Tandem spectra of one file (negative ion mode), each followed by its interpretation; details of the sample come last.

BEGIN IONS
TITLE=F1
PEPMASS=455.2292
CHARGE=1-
57.034 17 C3H5O-
59.013 31 C2H3O2-
68.995 18
71.013 56 C3H3O2-
72.993 19 C2HO3-
75.008 100 C2H3O3-
85.029 83 C4H5O2-
87.008 38 C3H3O3-
99.008 17 C4H3O3-
112.985 55
113.024 89 C5H5O3-
116.928 14
279.195 30 C17H27O3-
455.227 41 precursor
END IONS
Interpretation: C23H35O9-; most likely C23H36O9 as [M-H]-. No structure assigned. Observed at 8.5 min. CE 35.

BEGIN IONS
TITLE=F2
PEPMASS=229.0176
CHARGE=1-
68.995 23
79.957 24
80.965 6 HO3S-
92.995 19
112.985 17
140.995 11
149.060 100 C9H9O2- (loss of SO3)
161.001 5
229.017 5 precursor
END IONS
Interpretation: C9H9O5S-; most likely C9H10O5S as [M-H]-. No structure assigned. Likely class: Organic sulfuric acids and derivatives. Observed at 8.5 min. CE 35.
Candidates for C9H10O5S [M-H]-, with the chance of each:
- 6% [2-hydroxy-5-(prop-2-en-1-yl)phenyl]oxidanesulfonic acid, C=CCc1ccc(O)c(OS(=O)(=O)O)c1
- 6% 4-vinylguaiacol sulfate, C=Cc1ccc(OS(=O)(=O)O)c(OC)c1
- 88% other

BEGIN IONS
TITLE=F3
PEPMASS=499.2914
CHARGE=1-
59.013 25 C2H3O2-
68.995 6
71.013 39 C3H3O2-
72.993 19 C2HO3-
75.008 100 C2H3O3-
85.029 71 C4H5O2-
87.008 22 C3H3O3-
95.013 7 C5H3O2-
99.008 7 C4H3O3-
112.985 17
113.024 70 C5H5O3-
116.928 7
157.014 7
499.289 70 precursor
END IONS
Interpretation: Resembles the [M-H]- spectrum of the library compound (CC(=O)OC(COC1OC(CO)C(O)C(O)C1O)C1(C)C=C2CCC3C(C)(C)C(O)CCC3(C)C2CC1, m/z 525.3069); the precursor differs by -C2H2. (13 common, 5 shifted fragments) Formula C26H44O9, [M-H]-. The link is tentative. Observed at 8.5 min. CE 35.

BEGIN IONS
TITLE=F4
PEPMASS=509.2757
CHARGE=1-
59.013 5 C2H3O2-
71.013 8 C3H3O2-
72.993 4 C2HO3-
75.008 76 C2H3O3-
85.029 52 C4H5O2-
87.008 5 C3H3O3-
95.013 7 C5H3O2-
99.008 5 C4H3O3-
112.985 6
113.024 44 C5H5O3-
126.904 6
175.024 4 C6H7O6-
284.266 5
509.274 100 precursor
END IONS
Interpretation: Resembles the [M-H]- spectrum of Androsterone glucuronide (CC12CCC3C(CCC4CC(OC5OC(C(=O)O)C(O)C(O)C5O)CCC43C)C1CCC2=O, m/z 465.2494); the precursor differs by +C2H4O. (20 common, 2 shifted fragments) That gives C27H42O9 ([M-H]-). The link is tentative. Observed at 8.5 min. CE 35.

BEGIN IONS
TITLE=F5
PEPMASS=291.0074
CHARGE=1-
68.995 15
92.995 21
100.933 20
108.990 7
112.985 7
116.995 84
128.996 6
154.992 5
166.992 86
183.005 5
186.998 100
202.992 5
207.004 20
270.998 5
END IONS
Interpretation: Unassigned. Observed at 8.6 min. CE 35.

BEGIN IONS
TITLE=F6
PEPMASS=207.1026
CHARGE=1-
44.998 93 CHO2-
68.995 49
73.029 26 C3H5O2-
75.003 35
81.034 64 C5H5O-
92.995 74
101.940 26
109.029 100 C6H5O2- (loss of C6H10O)
116.995 97
118.992 27
122.037 57 C7H6O2-•
177.055 38 C10H9O3- (loss of C2H6)
179.107 28 C11H15O2- (loss of CO)
207.102 98 precursor
END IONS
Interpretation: C12H15O3-; most likely C12H16O3 as [M-H]-. No structure assigned. Observed at 8.6 min. CE 35.
Candidates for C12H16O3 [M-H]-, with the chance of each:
- 8% 3-hydroxy-2-methyl-5-pentylcyclohexa-2,5-diene-1,4-dione, CCCCCC1=CC(=O)C(C)=C(O)C1=O
- 5% CCC(C)CC(=O)c1cc(O)ccc1O (in silico)
- 4% 1-(2,5-dihydroxyphenyl)-2,3-dimethylbutan-1-one, CC(C)C(C)C(=O)c1cc(O)ccc1O
- 83% other

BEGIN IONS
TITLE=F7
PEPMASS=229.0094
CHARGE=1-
59.013 10
68.995 100 CF3-
73.008 10
90.998 12
92.995 92 C3F3-
112.985 88
140.995 76
142.992 11 C4F5- (loss of C4H3FO)
149.060 30
161.001 27 C7HF4- (loss of CH2F2O)
168.990 11
181.007 11 C7H2F5- (loss of CHFO)
188.996 24
229.009 14 precursor
END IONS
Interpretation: The ion is C8H3F6O-. Observed at 8.6 min. CE 35.

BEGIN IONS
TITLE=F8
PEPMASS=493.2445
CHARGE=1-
59.013 10 C2H3O2-
71.013 8 C3H3O2-
85.029 28 C4H5O2-
95.013 13 C5H3O2-
99.008 9 C4H3O3-
113.024 65 C5H5O3-
175.024 22 C6H7O6-
317.211 100 C20H29O3-
318.214 5
493.242 5 precursor
END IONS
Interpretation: The ion is C26H37O9-. Observed at 8.6 min. CE 35.

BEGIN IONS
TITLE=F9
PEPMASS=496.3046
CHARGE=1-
78.959 7 O3P-
224.069 11 C7H15NO5P-
271.227 100 C16H31O3-
272.230 5
496.303 8 precursor
END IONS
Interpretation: C23H47NO8P-; most likely C23H48NO8P as [M-H]-. No structure assigned. Observed at 8.7 min. CE 35.

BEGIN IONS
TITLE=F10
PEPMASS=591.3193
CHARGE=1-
120.081 64 C8H10N-
124.076 100 C7H10NO-
134.097 18 C9H12N-
166.087 8 C9H12NO2-
243.150 8 C15H19N2O-
245.165 14 C15H21N2O-
253.170 20 C17H21N2-
255.186 8 C17H23N2-
257.165 98 C16H21N2O-
289.155 38 C16H21N2O3-
378.254 7
422.245 8
466.233 10
591.318 19 precursor
END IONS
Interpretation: C33H43N4O6-; most likely C33H44N4O6 as [M-H]-. No structure assigned. Likely class: Tetrapyrroles and derivatives. Observed at 8.7 min. CE 35.
Candidates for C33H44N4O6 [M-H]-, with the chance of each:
- 43% Urobilinogen, CCC1=C(C)C(Cc2[nH]c(Cc3[nH]c(CC4NC(=O)C(C)=C4CC)c(C)c3CCC(=O)O)c(CCC(=O)O)c2C)NC1=O
- 6% CCC1=C(C)C(Cc2[nH]c(Cc3[nH]c(CC4NC(=O)C(CC)=C4C)c(C)c3CCC(=O)O)c(CCC(=O)O)c2C)NC1=O
- 51% other

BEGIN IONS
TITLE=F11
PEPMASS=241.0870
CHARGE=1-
59.013 100 C2H3O2-
154.992 5
165.070 4 C13H9- (loss of C2H4O3)
167.086 31 C13H11- (loss of C2H2O3)
END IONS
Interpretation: The ion is C15H13O3-. Observed at 8.8 min. CE 35.

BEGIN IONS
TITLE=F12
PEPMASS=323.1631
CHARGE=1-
78.959 100 O3P-
96.969 45 H2O4P-
146.960 4
178.992 6
198.998 6
216.988 4
END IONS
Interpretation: C14H28O6P-; most likely C14H29O6P as [M-H]-. No structure assigned. Observed at 9.2 min. CE 35.

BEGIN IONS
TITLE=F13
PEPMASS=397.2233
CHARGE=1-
57.034 16 C3H5O-
59.013 26 C2H3O2-
71.013 42 C3H3O2-
72.993 20 C2HO3-
75.008 100 C2H3O3-
85.029 55 C4H5O2-
87.008 22 C3H3O3-
102.933 26
112.985 10
113.024 40 C5H5O3-
147.920 20
149.936 12
233.002 10
397.222 23 precursor
END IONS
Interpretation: C21H33O7-; most likely C21H34O7 as [M-H]-. No structure assigned. Observed at 9.3 min. CE 35.
Candidates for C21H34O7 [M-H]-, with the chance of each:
- 16% CC1=CC(OC2OC(C(=O)O)C(O)C(O)C2O)C2C(C)CCC(C(C)C)C2C1
- 8% CC(C)=CCCC(C)=CCCC(C)=CCOC1OC(C(=O)O)C(O)C(O)C1O
- 76% other

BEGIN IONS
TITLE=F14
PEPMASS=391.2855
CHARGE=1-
69.034 2 C4H5O-
102.933 1
116.995 1
174.955 2
216.988 2
255.838 2
266.985 4
327.268 4 C23H35O- (loss of CH2O2 + H2O)
329.284 2 C23H37O- (loss of CH2O3)
343.264 3
345.279 11 C23H37O2- (loss of CH2O2)
347.295 3 C23H39O2- (loss of CO2)
355.263 3 C24H35O2- (loss of 2 H2O)
391.284 100 precursor
END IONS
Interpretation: The ion is C24H39O4-. Observed at 9.5 min. CE 35.

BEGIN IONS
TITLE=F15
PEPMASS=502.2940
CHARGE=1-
78.959 13 O3P-
152.995 4 C3H6O5P-
168.043 5 C4H11NO4P-
224.069 18 C7H15NO5P-
227.201 13 C14H27O2-
242.080 4 C7H17NO6P-
277.217 100 C18H29O2-
278.220 4
305.239 5
502.292 8 precursor
END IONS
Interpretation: C25H45NO7P-; most likely C25H46NO7P as [M-H]-. No structure assigned. Observed at 9.8 min. CE 35.
Candidates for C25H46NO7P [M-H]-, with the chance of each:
- 43% CCC=CCC=CCC=CCCCCCCCC(=O)OCC(O)COP(=O)(O)OCCN(C)C
- 57% other

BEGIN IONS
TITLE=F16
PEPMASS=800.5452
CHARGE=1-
78.959 7 O3P-
168.042 10 C4H11NO4P-
224.069 7 C7H15NO5P-
227.201 5
253.217 34 C16H29O2-
255.232 44 C16H31O2-
277.216 83 C18H29O2-
279.232 100 C18H31O2-
305.248 10 C20H33O2-
740.526 21
END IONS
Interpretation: C43H79NO10P-; most likely C42H78NO8P as [M+HCOO]-. No structure assigned. Observed at 9.9 min. CE 35.

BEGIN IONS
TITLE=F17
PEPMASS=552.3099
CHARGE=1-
78.959 54 O3P-
152.995 13 C3H6O5P-
168.042 25 C4H11NO4P-
224.068 66 C7H15NO5P-
229.195 9 C17H25-
242.079 19 C7H17NO6P-
283.242 48 C21H31-
327.232 100 C22H31O2-
492.344 11
552.308 25 precursor
END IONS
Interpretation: The ion is C29H47NO7P-. Likely class: Glycerophospholipids. Observed at 10.0 min. CE 35.

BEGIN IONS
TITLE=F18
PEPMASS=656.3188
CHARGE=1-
112.985 100 C2H2NaO4-
END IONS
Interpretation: The ion is C30H52NNaO11P-. Another ion of the same compound would help confirm this. Observed at 10.2 min. CE 35.

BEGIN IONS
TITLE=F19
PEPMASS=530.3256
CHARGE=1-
78.959 11 O3P-
168.042 5 C4H11NO4P-
224.068 17 C7H15NO5P-
242.079 4 C7H17NO6P-
305.247 100 C20H33O2-
530.323 11 precursor
END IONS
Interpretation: The ion is C27H49NO7P-. Observed at 10.7 min. CE 35.

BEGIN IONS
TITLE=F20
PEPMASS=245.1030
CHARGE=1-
57.034 6 C3H5O-
59.013 29 C2H3O2-
87.008 100 C3H3O3-
97.065 11 C6H9O-
99.045 5 C5H7O2-
143.071 5 C7H11O3-
END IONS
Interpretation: C11H17O6-; most likely C11H18O6 as [M-H]-. No structure assigned. Observed at 11.1 min. CE 35.

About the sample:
Organism or sample type: Homo sapiens
Mass spectrometer: Thermo Orbitrap Fusion Lumos Tribrid
Sample: method: reversed-phase negative; treatment: CD19 CAR T cell therapy; clinical group: leukemia, short-term responder to CD19 CAR T therapy; material: bone marrow serum; time: day 28 after CAR T infusion; sample source: Bone marrow serum
Data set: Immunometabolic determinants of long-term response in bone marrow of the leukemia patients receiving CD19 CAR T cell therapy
